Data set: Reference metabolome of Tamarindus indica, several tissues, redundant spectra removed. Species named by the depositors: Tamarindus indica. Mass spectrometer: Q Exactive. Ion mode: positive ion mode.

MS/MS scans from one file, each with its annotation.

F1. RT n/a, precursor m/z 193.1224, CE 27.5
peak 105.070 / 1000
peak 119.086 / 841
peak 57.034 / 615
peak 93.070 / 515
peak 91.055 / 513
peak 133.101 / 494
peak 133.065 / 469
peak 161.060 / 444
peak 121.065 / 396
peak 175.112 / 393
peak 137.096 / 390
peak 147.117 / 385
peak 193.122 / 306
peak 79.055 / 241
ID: Ion formula C12H17O2+; adduct and structure open.
Assigned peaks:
- 193.122 C12H17O2+ precursor
- 175.112 C12H15O+ (loss of H2O)
- 147.117 C11H15+ (loss of CH2O2)
- 137.096 C9H13O+ (loss of C3H4O)
- 133.101 C10H13+ (loss of C2H4O2)
- 133.065 C9H9O+ (loss of C3H8O)
- 121.065 C8H9O+ (loss of C4H8O)
- 119.086 C9H11+ (loss of C3H6O2)
- 105.070 C8H9+ (loss of C4H8O2)
- 93.070 C7H9+
- 91.055 C7H7+
- 79.055 C6H7+
- 57.034 C3H5O+
Chance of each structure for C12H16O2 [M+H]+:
- CCC(=O)C=CC=CC=CC(=O)CC (in silico) (11%)
- other (89%)

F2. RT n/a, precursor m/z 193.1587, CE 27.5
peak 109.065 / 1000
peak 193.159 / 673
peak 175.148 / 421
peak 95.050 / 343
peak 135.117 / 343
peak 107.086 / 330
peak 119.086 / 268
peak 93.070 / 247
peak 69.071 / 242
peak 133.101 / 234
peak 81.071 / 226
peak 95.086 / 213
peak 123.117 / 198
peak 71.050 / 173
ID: Ion formula C13H21O+; adduct and structure open.
Assigned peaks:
- 193.159 C13H21O+ precursor
- 175.148 C13H19+ (loss of H2O)
- 135.117 C10H15+ (loss of C3H6O)
- 133.101 C10H13+ (loss of C3H8O)
- 123.117 C9H15+ (loss of C4H6O)
- 119.086 C9H11+ (loss of C4H10O)
- 109.065 C7H9O+ (loss of C6H12)
- 107.086 C8H11+ (loss of C5H10O)
- 95.086 C7H11+ (loss of C6H10O)
- 95.050 C6H7O+ (loss of C7H14)
- 93.070 C7H9+
- 81.071 C6H9+
- 71.050 C4H7O+
- 69.071 C5H9+
Chance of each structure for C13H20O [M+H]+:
- Ionone, CC(=O)C=CC1C(C)=CCCC1(C)C (39%)
- pseudoionone, CC(=O)C=CC=C(C)CCC=C(C)C (10%)
- 7-methyl-4-propan-2-yl-1,3,3a,4,5,7a-hexahydroinden-2-one, CC1=CCC(C(C)C)C2CC(=O)CC12 (4%)
- other (47%)

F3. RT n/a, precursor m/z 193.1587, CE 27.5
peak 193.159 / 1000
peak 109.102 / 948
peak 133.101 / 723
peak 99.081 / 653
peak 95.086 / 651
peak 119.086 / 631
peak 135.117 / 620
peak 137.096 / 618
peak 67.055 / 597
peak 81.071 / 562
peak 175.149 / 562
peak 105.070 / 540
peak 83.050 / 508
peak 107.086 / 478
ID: Ion formula C13H21O+; adduct and structure open.
Assigned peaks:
- 193.159 C13H21O+ precursor
- 175.149 C13H19+ (loss of H2O)
- 137.096 C9H13O+ (loss of C4H8)
- 135.117 C10H15+ (loss of C3H6O)
- 133.101 C10H13+ (loss of C3H8O)
- 119.086 C9H11+ (loss of C4H10O)
- 109.102 C8H13+ (loss of C5H8O)
- 107.086 C8H11+ (loss of C5H10O)
- 105.070 C8H9+ (loss of C5H12O)
- 99.081 C6H11O+ (loss of C7H10)
- 95.086 C7H11+ (loss of C6H10O)
- 83.050 C5H7O+
- 81.071 C6H9+
- 67.055 C5H7+
Chance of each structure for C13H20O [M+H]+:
- Ionone, CC(=O)C=CC1C(C)=CCCC1(C)C (12%)
- other (88%)

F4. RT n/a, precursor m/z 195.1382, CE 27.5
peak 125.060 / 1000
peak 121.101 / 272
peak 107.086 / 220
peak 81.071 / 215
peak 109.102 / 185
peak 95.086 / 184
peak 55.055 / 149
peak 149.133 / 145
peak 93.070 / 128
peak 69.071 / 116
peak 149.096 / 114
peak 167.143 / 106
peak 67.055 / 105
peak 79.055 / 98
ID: Ion formula C12H19O2+; adduct and structure open.
Assigned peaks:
- 167.143 C11H19O+ (loss of CO)
- 149.133 C11H17+ (loss of CH2O2)
- 149.096 C10H13O+ (loss of C2H6O)
- 125.060 C7H9O2+ (loss of C5H10)
- 121.101 C9H13+ (loss of C3H6O2)
- 109.102 C8H13+ (loss of C4H6O2)
- 107.086 C8H11+ (loss of C4H8O2)
- 95.086 C7H11+
- 93.070 C7H9+
- 81.071 C6H9+
- 79.055 C6H7+
- 69.071 C5H9+
- 67.055 C5H7+
- 55.055 C4H7+

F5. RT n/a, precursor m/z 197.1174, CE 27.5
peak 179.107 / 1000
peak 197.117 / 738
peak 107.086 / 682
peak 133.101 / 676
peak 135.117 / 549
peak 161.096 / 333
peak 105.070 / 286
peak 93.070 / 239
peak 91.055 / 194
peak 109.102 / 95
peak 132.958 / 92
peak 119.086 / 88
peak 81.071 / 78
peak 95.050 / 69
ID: [M+H]+ of Loliolide (C11H16O3); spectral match. CC1(C)CC(O)CC2(C)OC(=O)C=C12. Class: Organoheterocyclic compounds > Benzofurans.
Assigned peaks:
- 197.117 C11H17O3+ precursor
- 179.107 C11H15O2+ (loss of H2O)
- 161.096 C11H13O+ (loss of 2 H2O)
- 135.117 C10H15+ (loss of CH2O3)
- 133.101 C10H13+ (loss of CH2O2 + H2O)
- 119.086 C9H11+ (loss of C2H6O3)
- 109.102 C8H13+ (loss of C3H4O3)
- 107.086 C8H11+ (loss of C3H6O3)
- 105.070 C8H9+ (loss of C3H8O3)
- 95.050 C6H7O+
- 93.070 C7H9+
- 91.055 C7H7+
- 81.071 C6H9+

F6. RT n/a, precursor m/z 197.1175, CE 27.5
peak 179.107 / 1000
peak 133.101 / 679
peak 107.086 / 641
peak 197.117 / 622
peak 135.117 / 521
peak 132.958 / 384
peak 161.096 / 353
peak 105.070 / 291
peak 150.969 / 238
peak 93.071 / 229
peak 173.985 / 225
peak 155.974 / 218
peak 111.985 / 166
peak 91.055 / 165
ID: Tentative: Loliolide (C11H16O3, [M+H]+), C1C(O)CC(C)(C)C2=CC(=O)OC12C, or a close isomer. Belongs to Benzofurans.
Assigned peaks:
- 197.117 C11H17O3+ precursor
- 179.107 C11H15O2+ (loss of H2O)
- 161.096 C11H13O+ (loss of 2 H2O)
- 135.117 C10H15+ (loss of CH2O3)
- 133.101 C10H13+ (loss of CH2O2 + H2O)
- 107.086 C8H11+ (loss of C3H6O3)
- 105.070 C8H9+ (loss of C3H8O3)
- 93.071 C7H9+
- 91.055 C7H7+

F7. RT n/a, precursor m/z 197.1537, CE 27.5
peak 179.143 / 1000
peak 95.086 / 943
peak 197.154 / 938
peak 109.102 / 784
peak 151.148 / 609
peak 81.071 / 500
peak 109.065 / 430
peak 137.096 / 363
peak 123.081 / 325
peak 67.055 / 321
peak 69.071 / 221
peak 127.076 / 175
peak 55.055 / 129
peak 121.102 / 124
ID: Ion formula C12H21O2+; adduct and structure open.
Assigned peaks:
- 197.154 C12H21O2+ precursor
- 179.143 C12H19O+ (loss of H2O)
- 151.148 C11H19+ (loss of CH2O2)
- 137.096 C9H13O+ (loss of C3H8O)
- 127.076 C7H11O2+ (loss of C5H10)
- 123.081 C8H11O+ (loss of C4H10O)
- 121.102 C9H13+ (loss of C3H8O2)
- 109.102 C8H13+ (loss of C4H8O2)
- 109.065 C7H9O+ (loss of C5H12O)
- 95.086 C7H11+
- 81.071 C6H9+
- 69.071 C5H9+
- 67.055 C5H7+
- 55.055 C4H7+

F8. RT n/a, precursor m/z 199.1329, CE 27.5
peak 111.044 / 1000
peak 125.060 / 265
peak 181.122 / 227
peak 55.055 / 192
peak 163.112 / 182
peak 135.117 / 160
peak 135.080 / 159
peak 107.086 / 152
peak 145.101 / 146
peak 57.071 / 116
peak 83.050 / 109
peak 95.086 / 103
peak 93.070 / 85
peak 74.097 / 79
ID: Ion formula C11H19O3+; adduct and structure open.
Assigned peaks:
- 181.122 C11H17O2+ (loss of H2O)
- 163.112 C11H15O+ (loss of 2 H2O)
- 145.101 C11H13+ (loss of 3 H2O)
- 135.117 C10H15+ (loss of CH2O2 + H2O)
- 135.080 C9H11O+ (loss of C2H8O2)
- 125.060 C7H9O2+ (loss of C4H10O)
- 111.044 C6H7O2+ (loss of C5H12O)
- 107.086 C8H11+ (loss of C3H8O3)
- 95.086 C7H11+
- 93.070 C7H9+
- 83.050 C5H7O+
- 57.071 C4H9+
- 55.055 C4H7+

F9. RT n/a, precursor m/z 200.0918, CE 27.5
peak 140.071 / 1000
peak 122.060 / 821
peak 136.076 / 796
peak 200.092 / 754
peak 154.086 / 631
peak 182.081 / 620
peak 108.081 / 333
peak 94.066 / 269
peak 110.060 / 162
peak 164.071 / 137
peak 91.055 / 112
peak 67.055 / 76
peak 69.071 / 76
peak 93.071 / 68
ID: Ion formula C9H14NO4+; adduct and structure open.
Assigned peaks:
- 200.092 C9H14NO4+ precursor
- 182.081 C9H12NO3+ (loss of H2O)
- 164.071 C9H10NO2+ (loss of 2 H2O)
- 154.086 C8H12NO2+ (loss of CH2O2)
- 140.071 C7H10NO2+ (loss of C2H4O2)
- 136.076 C8H10NO+ (loss of CH2O2 + H2O)
- 122.060 C7H8NO+ (loss of C2H6O3)
- 110.060 C6H8NO+ (loss of C3H6O3)
- 108.081 C7H10N+ (loss of C2H4O4)
- 94.066 C6H8N+
- 93.071 C7H9+
- 91.055 C7H7+
- 69.071 C5H9+
- 67.055 C5H7+

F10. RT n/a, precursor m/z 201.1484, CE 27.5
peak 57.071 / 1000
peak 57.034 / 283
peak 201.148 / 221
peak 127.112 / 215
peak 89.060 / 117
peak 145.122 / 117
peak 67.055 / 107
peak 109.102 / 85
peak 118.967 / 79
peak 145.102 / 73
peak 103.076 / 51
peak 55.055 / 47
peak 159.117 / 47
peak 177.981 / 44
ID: Ion formula C11H21O3+; adduct and structure open.
Assigned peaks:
- 201.148 C11H21O3+ precursor
- 145.122 C8H17O2+ (loss of C3H4O)
- 127.112 C8H15O+ (loss of C3H6O2)
- 109.102 C8H13+ (loss of C3H8O3)
- 103.076 C5H11O2+ (loss of C6H10O)
- 67.055 C5H7+
- 57.071 C4H9+
- 57.034 C3H5O+
- 55.055 C4H7+

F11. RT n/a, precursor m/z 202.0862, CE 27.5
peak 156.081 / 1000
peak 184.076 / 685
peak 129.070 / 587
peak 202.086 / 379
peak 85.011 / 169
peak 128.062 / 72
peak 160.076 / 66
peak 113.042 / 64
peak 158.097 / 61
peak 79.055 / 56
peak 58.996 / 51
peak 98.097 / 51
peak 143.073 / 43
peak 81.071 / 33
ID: C12H12NO2+ fits the precursor and fragments; [M+H]+ of C12H11NO2. Structure not assigned.
Assigned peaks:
- 202.086 C12H12NO2+ precursor
- 184.076 C12H10NO+ (loss of H2O)
- 160.076 C10H10NO+ (loss of C2H2O)
- 158.097 C11H12N+ (loss of CO2)
- 156.081 C11H10N+ (loss of CH2O2)
- 129.070 C10H9+ (loss of C2H3NO2)
- 79.055 C6H7+

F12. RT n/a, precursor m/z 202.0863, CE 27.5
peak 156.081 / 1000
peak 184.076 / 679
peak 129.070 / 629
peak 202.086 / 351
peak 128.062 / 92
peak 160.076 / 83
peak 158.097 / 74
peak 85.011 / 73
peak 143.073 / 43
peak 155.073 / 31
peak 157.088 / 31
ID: Level 3: related to the [M+H]+ ion of Indoleacrylic acid, O=C(O)C=Cc1c[nH]c2ccccc12, with +CH2 (+14.0157 Da). That gives C12H11NO2 ([M+H]+). The link is tentative.
Assigned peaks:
- 202.086 C12H12NO2+ precursor
- 184.076 C12H10NO+ (loss of H2O)
- 160.076 C10H10NO+ (loss of C2H2O)
- 156.081 C11H10N+ (loss of CH2O2)
- 129.070 C10H9+ (loss of C2H3NO2)

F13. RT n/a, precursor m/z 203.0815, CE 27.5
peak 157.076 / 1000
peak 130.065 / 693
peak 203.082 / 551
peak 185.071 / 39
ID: Ion formula C11H11N2O2+; adduct and structure open.
Assigned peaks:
- 203.082 C11H11N2O2+ precursor
- 157.076 C10H9N2+ (loss of CH2O2)
- 130.065 C9H8N+ (loss of C2H3NO2)
Chance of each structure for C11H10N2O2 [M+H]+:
- Imino-tryptophan, N=C(Cc1c[nH]c2ccccc12)C(=O)O (11%)
- other (89%)

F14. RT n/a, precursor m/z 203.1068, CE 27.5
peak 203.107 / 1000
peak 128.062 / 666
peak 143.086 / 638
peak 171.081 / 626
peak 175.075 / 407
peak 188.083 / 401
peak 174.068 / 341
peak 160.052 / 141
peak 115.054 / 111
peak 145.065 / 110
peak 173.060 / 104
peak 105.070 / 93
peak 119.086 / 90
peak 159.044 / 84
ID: Ion formula C13H15O2+; adduct and structure open.
Assigned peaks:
- 203.107 C13H15O2+ precursor
- 188.083 C12H12O2+•
- 175.075 C11H11O2+ (loss of C2H4)
- 174.068 C11H10O2+•
- 173.060 C11H9O2+ (loss of C2H6)
- 171.081 C12H11O+ (loss of CH4O)
- 160.052 C10H8O2+•
- 159.044 C10H7O2+ (loss of C3H8)
- 145.065 C10H9O+ (loss of C3H6O)
- 143.086 C11H11+ (loss of C2H4O2)
- 128.062 C10H8+•
- 119.086 C9H11+ (loss of C4H4O2)
- 115.054 C9H7+ (loss of C4H8O2)
- 105.070 C8H9+ (loss of C5H6O2)

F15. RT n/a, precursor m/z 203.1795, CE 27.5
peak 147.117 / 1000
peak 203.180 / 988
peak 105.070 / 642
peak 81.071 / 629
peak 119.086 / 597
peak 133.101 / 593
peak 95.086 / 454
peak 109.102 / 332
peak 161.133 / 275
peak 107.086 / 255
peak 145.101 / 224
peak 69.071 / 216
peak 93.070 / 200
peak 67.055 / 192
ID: Ion formula C15H23+; adduct and structure open.
Assigned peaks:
- 203.180 C15H23+ precursor
- 161.133 C12H17+ (loss of C3H6)
- 147.117 C11H15+ (loss of C4H8)
- 145.101 C11H13+ (loss of C4H10)
- 133.101 C10H13+ (loss of C5H10)
- 119.086 C9H11+ (loss of C6H12)
- 109.102 C8H13+ (loss of C7H10)
- 107.086 C8H11+ (loss of C7H12)
- 105.070 C8H9+ (loss of C7H14)
- 95.086 C7H11+
- 93.070 C7H9+
- 81.071 C6H9+
- 69.071 C5H9+
- 67.055 C5H7+

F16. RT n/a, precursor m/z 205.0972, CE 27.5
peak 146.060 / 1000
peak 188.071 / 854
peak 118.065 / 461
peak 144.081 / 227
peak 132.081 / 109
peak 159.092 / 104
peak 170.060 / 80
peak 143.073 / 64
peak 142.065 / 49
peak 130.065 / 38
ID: Putatively Tryptophan (C11H12N2O2, [M+H]+): NC(Cc1c[nH]c2ccccc12)C(=O)O. Compound class: Organoheterocyclic compounds / Indoles and derivatives.
Assigned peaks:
- 188.071 C11H10NO2+ (loss of NH3)
- 170.060 C11H8NO+ (loss of H2O + NH3)
- 159.092 C10H11N2+ tryptophan immonium
- 146.060 C9H8NO+ (loss of C2H5NO)
- 144.081 C10H10N+ (loss of CH3NO2)
- 142.065 C10H8N+ (loss of CH5NO2)
- 132.081 C9H10N+ (loss of C2H3NO2)
- 130.065 C9H8N+ indolylmethyl (quinolinium)
- 118.065 C8H8N+ (loss of C3H5NO2)

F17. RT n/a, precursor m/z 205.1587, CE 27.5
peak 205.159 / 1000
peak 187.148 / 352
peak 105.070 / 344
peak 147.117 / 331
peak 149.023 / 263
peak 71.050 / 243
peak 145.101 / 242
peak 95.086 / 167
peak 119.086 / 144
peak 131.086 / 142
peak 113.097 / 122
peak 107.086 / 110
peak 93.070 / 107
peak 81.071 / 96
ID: Ion formula C14H21O+; adduct and structure open.
Assigned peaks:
- 205.159 C14H21O+ precursor
- 187.148 C14H19+ (loss of H2O)
- 147.117 C11H15+ (loss of C3H6O)
- 145.101 C11H13+ (loss of C3H8O)
- 131.086 C10H11+ (loss of C4H10O)
- 119.086 C9H11+ (loss of C5H10O)
- 113.097 C7H13O+ (loss of C7H8)
- 107.086 C8H11+ (loss of C6H10O)
- 105.070 C8H9+
- 95.086 C7H11+
- 93.070 C7H9+
- 81.071 C6H9+
- 71.050 C4H7O+

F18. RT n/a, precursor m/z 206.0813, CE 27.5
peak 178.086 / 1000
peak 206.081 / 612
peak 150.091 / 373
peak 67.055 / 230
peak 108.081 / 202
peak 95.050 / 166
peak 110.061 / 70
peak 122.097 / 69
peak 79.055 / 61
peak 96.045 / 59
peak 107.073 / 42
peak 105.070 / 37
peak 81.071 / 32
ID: Ion formula C11H12NO3+; adduct and structure open.
Assigned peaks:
- 206.081 C11H12NO3+ precursor
- 178.086 C10H12NO2+ (loss of CO)
- 150.091 C9H12NO+ (loss of C2O2)
- 122.097 C8H12N+ (loss of C3O3)
- 110.061 C6H8NO+ (loss of C5H4O2)
- 108.081 C7H10N+ (loss of C4H2O3)
- 96.045 C5H6NO+
- 95.050 C6H7O+
- 79.055 C6H7+
- 67.055 C5H7+

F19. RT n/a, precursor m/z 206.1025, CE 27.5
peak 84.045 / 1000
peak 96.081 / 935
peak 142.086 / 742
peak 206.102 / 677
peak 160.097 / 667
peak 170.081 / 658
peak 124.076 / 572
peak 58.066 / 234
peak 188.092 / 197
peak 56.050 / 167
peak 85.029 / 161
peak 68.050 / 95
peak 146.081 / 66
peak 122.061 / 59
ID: C8H16NO5+; most likely C8H15NO5 as [M+H]+. No structure assigned.
Assigned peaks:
- 206.102 C8H16NO5+ precursor
- 188.092 C8H14NO4+ (loss of H2O)
- 170.081 C8H12NO3+ (loss of 2 H2O)
- 160.097 C7H14NO3+ (loss of CH2O2)
- 146.081 C6H12NO3+ (loss of C2H4O2)
- 142.086 C7H12NO2+ (loss of CH2O2 + H2O)
- 124.076 C7H10NO+ (loss of CH6O4)
- 122.061 C7H8NO+ (loss of CH8O4)
- 96.081 C6H10N+
- 85.029 C4H5O2+
- 84.045 C4H6NO+
- 68.050 C4H6N+
- 58.066 C3H8N+
- 56.050 C3H6N+

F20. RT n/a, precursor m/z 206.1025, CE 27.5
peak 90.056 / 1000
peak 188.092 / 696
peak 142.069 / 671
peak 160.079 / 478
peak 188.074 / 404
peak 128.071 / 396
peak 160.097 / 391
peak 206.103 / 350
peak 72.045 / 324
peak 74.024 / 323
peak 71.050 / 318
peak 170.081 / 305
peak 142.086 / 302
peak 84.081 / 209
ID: C8H16NO5+; most likely C8H15NO5 as [M+H]+. No structure assigned.
Assigned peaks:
- 206.103 C8H16NO5+ precursor
- 188.092 C8H14NO4+ (loss of H2O)
- 170.081 C8H12NO3+ (loss of 2 H2O)
- 160.097 C7H14NO3+ (loss of CH2O2)
- 142.086 C7H12NO2+ (loss of CH2O2 + H2O)
- 128.071 C6H10NO2+ (loss of C2H6O3)
- 90.056 C3H8NO2+
- 84.081 C5H10N+
- 74.024 C2H4NO2+
- 72.045 C3H6NO+
- 71.050 C4H7O+
Chance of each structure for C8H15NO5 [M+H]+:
- 3-[(2,3-dihydroxy-3-methylbutanoyl)amino]propanoic acid, CC(C)(O)C(O)C(=O)NCCC(=O)O (33%)
- 2-[(2,3-dihydroxy-3-methylbutanoyl)amino]propanoic acid, CC(NC(=O)C(O)C(C)(C)O)C(=O)O (6%)
- other (61%)

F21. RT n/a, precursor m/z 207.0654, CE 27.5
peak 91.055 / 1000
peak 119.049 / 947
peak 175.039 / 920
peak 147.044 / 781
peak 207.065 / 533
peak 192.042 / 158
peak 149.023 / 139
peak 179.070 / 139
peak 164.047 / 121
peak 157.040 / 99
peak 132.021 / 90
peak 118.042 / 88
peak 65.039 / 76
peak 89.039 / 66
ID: Neutral formula C11H12O5 ([M+H-H2O]+); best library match Sinapic acid, SMILES COc1cc(C=CC(=O)O)cc(OC)c1O. Belongs to Phenylpropanoids and polyketides > Cinnamic acids and derivatives.
Assigned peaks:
- 207.065 C11H11O4+ precursor
- 192.042 C10H8O4+•
- 179.070 C10H11O3+ (loss of CO)
- 175.039 C10H7O3+ (loss of CH4O)
- 164.047 C9H8O3+•
- 149.023 C8H5O3+ (loss of C3H6O)
- 147.044 C9H7O2+ coumaroyl acylium
- 119.049 C8H7O+ (loss of C3H4O3)
- 91.055 C7H7+ benzyl/tropylium
- 89.039 C7H5+
- 65.039 C5H5+

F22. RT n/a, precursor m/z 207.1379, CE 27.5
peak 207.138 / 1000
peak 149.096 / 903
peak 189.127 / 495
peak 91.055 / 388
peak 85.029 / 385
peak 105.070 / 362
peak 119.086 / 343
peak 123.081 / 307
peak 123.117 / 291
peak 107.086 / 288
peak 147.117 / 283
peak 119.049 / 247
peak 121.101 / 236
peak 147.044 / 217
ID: Ion formula C13H19O2+; adduct and structure open.
Assigned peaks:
- 207.138 C13H19O2+ precursor
- 189.127 C13H17O+ (loss of H2O)
- 149.096 C10H13O+ (loss of C3H6O)
- 147.117 C11H15+ (loss of C2H4O2)
- 123.117 C9H15+ (loss of C4H4O2)
- 123.081 C8H11O+ (loss of C5H8O)
- 121.101 C9H13+ (loss of C4H6O2)
- 119.086 C9H11+ (loss of C4H8O2)
- 119.049 C8H7O+ (loss of C5H12O)
- 107.086 C8H11+
- 105.070 C8H9+
- 91.055 C7H7+
- 85.029 C4H5O2+
Chance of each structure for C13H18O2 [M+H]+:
- CC1=C(C(=O)C=CCO)C(C)(C)CC=C1 (16%)
- CC(=O)C=C(O)C1=C(C)C=CCC1(C)C (9%)
- other (75%)

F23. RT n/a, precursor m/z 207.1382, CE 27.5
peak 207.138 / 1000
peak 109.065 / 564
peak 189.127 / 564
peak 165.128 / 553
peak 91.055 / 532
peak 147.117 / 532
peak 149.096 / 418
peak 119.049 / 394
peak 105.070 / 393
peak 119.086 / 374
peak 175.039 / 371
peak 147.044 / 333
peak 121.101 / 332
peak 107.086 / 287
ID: Ion formula C13H19O2+; adduct and structure open.
Assigned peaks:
- 207.138 C13H19O2+ precursor
- 189.127 C13H17O+ (loss of H2O)
- 165.128 C11H17O+ (loss of C2H2O)
- 149.096 C10H13O+ (loss of C3H6O)
- 147.117 C11H15+ (loss of C2H4O2)
- 121.101 C9H13+ (loss of C4H6O2)
- 119.086 C9H11+ (loss of C4H8O2)
- 119.049 C8H7O+ (loss of C5H12O)
- 109.065 C7H9O+ (loss of C6H10O)
- 107.086 C8H11+
- 105.070 C8H9+
- 91.055 C7H7+
Chance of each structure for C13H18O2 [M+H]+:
- 4-Oxo-b-ionone, CC(=O)C=CC1=C(C)C(=O)CCC1(C)C (6%)
- CC1=CCC2(O1)C(C)=CC(=O)CC2(C)C (4%)
- 3,5,5-trimethyl-4-[(E)-3-oxobut-1-enyl]cyclohex-3-en-1-one, CC(=O)C=CC1=C(C)CC(=O)CC1(C)C (4%)
- other (86%)

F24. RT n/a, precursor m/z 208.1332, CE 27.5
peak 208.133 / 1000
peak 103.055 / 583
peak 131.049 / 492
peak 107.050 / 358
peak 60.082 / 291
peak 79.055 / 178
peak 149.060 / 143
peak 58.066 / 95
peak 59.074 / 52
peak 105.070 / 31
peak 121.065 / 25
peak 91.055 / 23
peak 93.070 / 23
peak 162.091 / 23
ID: Tentative: Phenylalanine betaine (C12H17NO2, [M+H]+), C[N+](C)(C)C(Cc1ccccc1)C(=O)[O-], or a close isomer. Compound class: Organic acids and derivatives / Carboxylic acids and derivatives.
Assigned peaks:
- 208.133 C12H18NO2+ precursor
- 131.049 C9H7O+ (loss of C3H11NO)
- 107.050 C7H7O+
- 103.055 C8H7+
- 79.055 C6H7+
- 60.082 C3H10N+
- 58.066 C3H8N+

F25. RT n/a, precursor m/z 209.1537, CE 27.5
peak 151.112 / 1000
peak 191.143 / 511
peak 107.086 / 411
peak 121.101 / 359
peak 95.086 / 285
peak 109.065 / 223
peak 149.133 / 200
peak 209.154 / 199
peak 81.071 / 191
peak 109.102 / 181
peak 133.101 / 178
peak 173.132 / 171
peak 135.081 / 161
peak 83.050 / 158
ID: Ion formula C13H21O2+; adduct and structure open.
Assigned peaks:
- 209.154 C13H21O2+ precursor
- 191.143 C13H19O+ (loss of H2O)
- 173.132 C13H17+ (loss of 2 H2O)
- 151.112 C10H15O+ (loss of C3H6O)
- 149.133 C11H17+ (loss of C2H4O2)
- 135.081 C9H11O+ (loss of C4H10O)
- 133.101 C10H13+ (loss of C3H8O2)
- 121.101 C9H13+ (loss of C4H8O2)
- 109.102 C8H13+
- 109.065 C7H9O+
- 107.086 C8H11+
- 95.086 C7H11+
- 83.050 C5H7O+
- 81.071 C6H9+

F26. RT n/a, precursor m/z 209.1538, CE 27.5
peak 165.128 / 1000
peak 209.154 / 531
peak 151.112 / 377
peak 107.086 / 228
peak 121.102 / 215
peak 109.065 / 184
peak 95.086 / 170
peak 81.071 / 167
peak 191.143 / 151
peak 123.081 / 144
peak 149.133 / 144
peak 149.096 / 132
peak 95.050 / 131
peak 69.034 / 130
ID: Ion formula C13H21O2+; adduct and structure open.
Assigned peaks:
- 209.154 C13H21O2+ precursor
- 191.143 C13H19O+ (loss of H2O)
- 165.128 C11H17O+ (loss of C2H4O)
- 151.112 C10H15O+ (loss of C3H6O)
- 149.133 C11H17+ (loss of C2H4O2)
- 149.096 C10H13O+ (loss of C3H8O)
- 123.081 C8H11O+ (loss of C5H10O)
- 121.102 C9H13+ (loss of C4H8O2)
- 109.065 C7H9O+
- 107.086 C8H11+
- 95.086 C7H11+
- 95.050 C6H7O+
- 81.071 C6H9+
- 69.034 C4H5O+

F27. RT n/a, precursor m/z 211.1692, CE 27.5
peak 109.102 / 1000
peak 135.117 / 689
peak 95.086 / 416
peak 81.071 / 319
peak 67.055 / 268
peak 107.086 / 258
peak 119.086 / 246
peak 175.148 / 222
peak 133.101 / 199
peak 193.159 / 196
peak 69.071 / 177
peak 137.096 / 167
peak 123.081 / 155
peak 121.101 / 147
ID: Ion formula C13H23O2+; adduct and structure open.
Assigned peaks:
- 193.159 C13H21O+ (loss of H2O)
- 175.148 C13H19+ (loss of 2 H2O)
- 137.096 C9H13O+ (loss of C4H10O)
- 135.117 C10H15+ (loss of C3H8O2)
- 133.101 C10H13+ (loss of C3H10O2)
- 123.081 C8H11O+ (loss of C5H12O)
- 121.101 C9H13+ (loss of C4H10O2)
- 109.102 C8H13+
- 107.086 C8H11+
- 95.086 C7H11+
- 81.071 C6H9+
- 69.071 C5H9+
- 67.055 C5H7+

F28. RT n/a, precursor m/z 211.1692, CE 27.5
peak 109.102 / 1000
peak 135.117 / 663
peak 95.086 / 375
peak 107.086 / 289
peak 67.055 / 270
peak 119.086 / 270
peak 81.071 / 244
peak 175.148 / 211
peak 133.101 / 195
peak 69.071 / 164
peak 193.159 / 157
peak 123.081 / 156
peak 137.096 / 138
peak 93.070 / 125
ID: Ion formula C13H23O2+; adduct and structure open.
Assigned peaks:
- 193.159 C13H21O+ (loss of H2O)
- 175.148 C13H19+ (loss of 2 H2O)
- 137.096 C9H13O+ (loss of C4H10O)
- 135.117 C10H15+ (loss of C3H8O2)
- 133.101 C10H13+ (loss of C3H10O2)
- 123.081 C8H11O+ (loss of C5H12O)
- 109.102 C8H13+
- 107.086 C8H11+
- 95.086 C7H11+
- 93.070 C7H9+
- 81.071 C6H9+
- 69.071 C5H9+
- 67.055 C5H7+

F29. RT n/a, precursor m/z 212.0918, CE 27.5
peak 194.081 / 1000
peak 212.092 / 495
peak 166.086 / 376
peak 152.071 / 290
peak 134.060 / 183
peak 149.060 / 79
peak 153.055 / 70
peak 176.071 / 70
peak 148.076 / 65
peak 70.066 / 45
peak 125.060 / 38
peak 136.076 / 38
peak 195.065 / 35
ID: C10H14NO4+; most likely C10H13NO4 as [M+H]+. No structure assigned.
Assigned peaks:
- 212.092 C10H14NO4+ precursor
- 194.081 C10H12NO3+ (loss of H2O)
- 176.071 C10H10NO2+ (loss of 2 H2O)
- 166.086 C9H12NO2+ (loss of CH2O2)
- 153.055 C8H9O3+ (loss of C2H5NO)
- 152.071 C8H10NO2+ (loss of C2H4O2)
- 149.060 C9H9O2+ (loss of CH5NO2)
- 148.076 C9H10NO+ (loss of CH2O2 + H2O)
- 134.060 C8H8NO+ (loss of C2H6O3)
- 70.066 C4H8N+

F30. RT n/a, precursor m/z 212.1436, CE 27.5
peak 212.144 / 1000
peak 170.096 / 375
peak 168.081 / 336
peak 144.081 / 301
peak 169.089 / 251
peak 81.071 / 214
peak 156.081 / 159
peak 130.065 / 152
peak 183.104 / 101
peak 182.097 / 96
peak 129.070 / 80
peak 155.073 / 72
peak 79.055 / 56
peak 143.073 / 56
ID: Ion formula C15H18N+; adduct and structure open.
Assigned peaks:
- 212.144 C15H18N+ precursor
- 183.104 C13H13N+•
- 182.097 C13H12N+ (loss of C2H6)
- 170.096 C12H12N+ (loss of C3H6)
- 169.089 C12H11N+•
- 168.081 C12H10N+ (loss of C3H8)
- 156.081 C11H10N+ (loss of C4H8)
- 155.073 C11H9N+•
- 144.081 C10H10N+ (loss of C5H8)
- 143.073 C10H9N+•
- 130.065 C9H8N+ (loss of C6H10)
- 129.070 C10H9+ (loss of C5H9N)
- 81.071 C6H9+
- 79.055 C6H7+

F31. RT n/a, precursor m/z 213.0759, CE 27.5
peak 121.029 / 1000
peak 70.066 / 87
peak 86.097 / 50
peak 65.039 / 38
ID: C10H13O5+; most likely C10H12O5 as [M+H]+. No structure assigned. Likely class: Benzene and substituted derivatives.
Assigned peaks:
- 121.029 C7H5O2+ (loss of C3H8O3)

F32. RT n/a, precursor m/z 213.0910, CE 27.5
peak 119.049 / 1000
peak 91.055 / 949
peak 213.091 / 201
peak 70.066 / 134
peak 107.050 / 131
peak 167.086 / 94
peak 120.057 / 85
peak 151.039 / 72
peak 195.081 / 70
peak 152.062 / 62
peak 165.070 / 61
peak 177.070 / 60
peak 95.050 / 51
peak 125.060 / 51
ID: Precursor ion composition C14H13O2+; no structure assigned.
Assigned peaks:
- 213.091 C14H13O2+ precursor
- 195.081 C14H11O+ (loss of H2O)
- 177.070 C14H9+ (loss of 2 H2O)
- 167.086 C13H11+ (loss of CH2O2)
- 165.070 C13H9+ (loss of CH4O2)
- 125.060 C7H9O2+ (loss of C7H4)
- 119.049 C8H7O+ (loss of C6H6O)
- 107.050 C7H7O+
- 95.050 C6H7O+
- 91.055 C7H7+

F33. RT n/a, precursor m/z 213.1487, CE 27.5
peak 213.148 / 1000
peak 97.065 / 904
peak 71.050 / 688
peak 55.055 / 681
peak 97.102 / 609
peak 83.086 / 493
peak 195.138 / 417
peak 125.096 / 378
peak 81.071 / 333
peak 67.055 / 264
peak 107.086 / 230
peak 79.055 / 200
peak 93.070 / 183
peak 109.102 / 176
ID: Ion formula C12H21O3+; adduct and structure open.
Assigned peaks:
- 213.148 C12H21O3+ precursor
- 195.138 C12H19O2+ (loss of H2O)
- 125.096 C8H13O+ (loss of C4H8O2)
- 109.102 C8H13+
- 107.086 C8H11+
- 97.102 C7H13+
- 97.065 C6H9O+
- 93.070 C7H9+
- 83.086 C6H11+
- 81.071 C6H9+
- 79.055 C6H7+
- 71.050 C4H7O+
- 67.055 C5H7+
- 55.055 C4H7+
